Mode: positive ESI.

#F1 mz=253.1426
(67.0547, 1070) C5H7+
(79.0546, 1958) C6H7+
(81.0703, 1337) C6H9+
(85.0651, 1587) C5H9O+
(93.0702, 1528) C7H9+
(95.0857, 1562) C7H11+
(105.0699, 1129) C8H9+
(107.0857, 2108) C8H11+
(117.0547, 952) C5H9O3+
(119.0854, 1316) C9H11+
(121.0283, 1904) C7H5O2+
(133.1009, 1111) C10H13+
(135.0801, 1685) C9H11O+
(145.1006, 958) C11H13+
(163.0749, 10000) C10H11O2+ loss of C4H10O2
(175.1479, 1002) C13H19+ loss of CH2O4
(181.0860, 1066) C10H13O3+ loss of C4H8O
(188.1512, 2183)
(189.1265, 1006) C13H17O+ loss of CH2O2 + H2O
(189.1643, 1328)
(199.1478, 1213)
(206.1611, 975)
(216.1459, 3560)
(217.1228, 1292) C14H17O2+ loss of 2 H2O
(217.1593, 2510)
(234.1561, 2214)
(235.1320, 1875) C14H19O3+ loss of H2O
(235.1700, 1338)
Annotation: Ion formula C14H21O4+; adduct and structure open. Retention 8.3 min.
Structure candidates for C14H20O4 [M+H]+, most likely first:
  Talaperoxide d, CC1(C)CCC(=O)C2(C)OOC3CC12CCC3=O: 0.09
  9,9-dimethyl-8-(3-oxobutyl)-2-oxaspiro[4.4]nonane-1,7-dione, CC(=O)CCC1C(=O)CC2(CCOC2=O)C1(C)C: 0.03
  not listed: 0.88

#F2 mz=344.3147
(60.0450, 10000) C2H6NO+
(67.0547, 396)
(69.0704, 439) C5H9+
(79.0547, 315)
(81.0702, 718) C6H9+
(83.0860, 388)
(88.0760, 9600) C4H10NO+
(93.0702, 341)
(95.0858, 1028) C7H11+
(97.1013, 350)
(107.0855, 323)
(109.1012, 648) C8H13+
(121.1008, 402) C9H13+
(223.1110, 509)
(252.2679, 886) C17H34N+ loss of C3H8O3
(254.2839, 398)
(264.2678, 728) C18H34N+ loss of C2H8O3
(270.2784, 1255) C17H36NO+ loss of C3H6O2
(273.1846, 394)
(281.1523, 638)
(282.2782, 6914) C18H36NO+ loss of C2H6O2
(283.2813, 949)
(300.2886, 4875) C18H38NO2+ loss of C2H4O
(301.2914, 577)
(308.2923, 381)
(326.3036, 483)
(327.1583, 470)
(344.3138, 875) C20H42NO3+ precursor
Annotation: Ion formula C20H42NO3+; adduct and structure open. Retention 8.3 min.
Structure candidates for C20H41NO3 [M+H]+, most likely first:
  4-(hydroxymethyl)-2-methyl-6-tetradecyl-1,3-oxazinan-5-ol, CCCCCCCCCCCCCCC1OC(C)NC(CO)C1O: 0.39
  not listed: 0.61

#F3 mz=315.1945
(81.0700, 1013) C6H9+
(91.0546, 2585) C7H7+
(92.0577, 1484)
(95.0859, 1365) C7H11+
(107.0492, 1484) C7H7O+
(107.0855, 997) C8H11+
(109.1011, 1344) C8H13+
(131.0850, 1285) C10H11+
(133.0642, 1181) C9H9O+
(145.0642, 1290) C10H9O+
(145.1005, 1246) C11H13+
(149.0229, 1497) C8H5O3+
(157.1004, 1361) C12H13+
(171.1161, 938) C13H15+
(195.1167, 1963) C15H15+
(199.1472, 873) C15H19+
(209.1319, 919) C16H17+
(211.1477, 1210) C16H19+
(214.0856, 2125)
(233.1527, 1840) C15H21O2+ loss of C5H6O
(235.1685, 1093) C15H23O2+ loss of C5H4O
(251.1618, 1647)
(251.1798, 1965) C19H23+ loss of CH2O2 + H2O
(269.1524, 1105) C18H21O2+ loss of C2H6O
(269.1886, 2927) C19H25O+ loss of CH2O2
(279.1589, 919)
(297.1837, 1782) C20H25O2+ loss of H2O
(315.1938, 10000) C20H27O3+ precursor
Annotation: Ion formula C20H27O3+; adduct and structure open. Retention 8.4 min.

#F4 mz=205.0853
(57.0705, 800) C4H9+
(81.0702, 450) C6H9+
(83.0494, 1461) C5H7O+
(87.0444, 1892) C4H7O2+
(95.0858, 399)
(105.0699, 793) C8H9+
(107.0854, 1702) C8H11+ loss of C4H2O3
(109.1012, 441)
(117.0701, 300)
(119.0854, 373)
(121.1012, 378)
(123.1166, 344)
(131.0852, 750) C10H11+ loss of C2H2O3
(133.1006, 286)
(145.1010, 1393)
(147.0436, 452) C9H7O2+ loss of C3H6O
(147.1168, 341)
(149.0228, 10000) C8H5O3+ loss of C4H8
(159.0802, 296)
(159.1161, 1298)
(161.1320, 350)
(163.1110, 327)
(163.9392, 281)
(177.1633, 358)
(187.0754, 341)
(187.1117, 385)
(187.1472, 1609)
(205.0858, 806) C12H13O3+ precursor
Annotation: Ion formula C12H13O3+; adduct and structure open. Retention 8.4 min.

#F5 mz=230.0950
(60.0814, 2900) C3H10N+
(69.0703, 204)
(81.0703, 623) C6H9+
(91.0547, 200)
(93.0700, 210)
(95.0857, 481) C7H11+
(105.0698, 201)
(107.0858, 452) C8H11+
(109.1011, 494) C8H13+
(119.0854, 240)
(121.1014, 209)
(127.0322, 10000) C5H7N2S+
(128.0354, 221)
(143.0858, 206)
(145.1007, 239)
(157.1011, 257)
(159.1165, 202)
(171.1171, 523)
(185.1325, 739)
(186.1055, 5908) C8H16N3S+ loss of CO2
(187.1094, 216)
(201.1268, 237)
(203.1433, 229)
(213.1276, 270)
(230.0976, 811) C9H16N3O2S+ precursor
Annotation: Ion formula C9H16N3O2S+; adduct and structure open. Retention 8.4 min.

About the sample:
The study covers: Bacteria, Fungi
MS platform: Q Exactive Plus
Setting: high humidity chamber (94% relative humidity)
Material: building material coupon swab
Study: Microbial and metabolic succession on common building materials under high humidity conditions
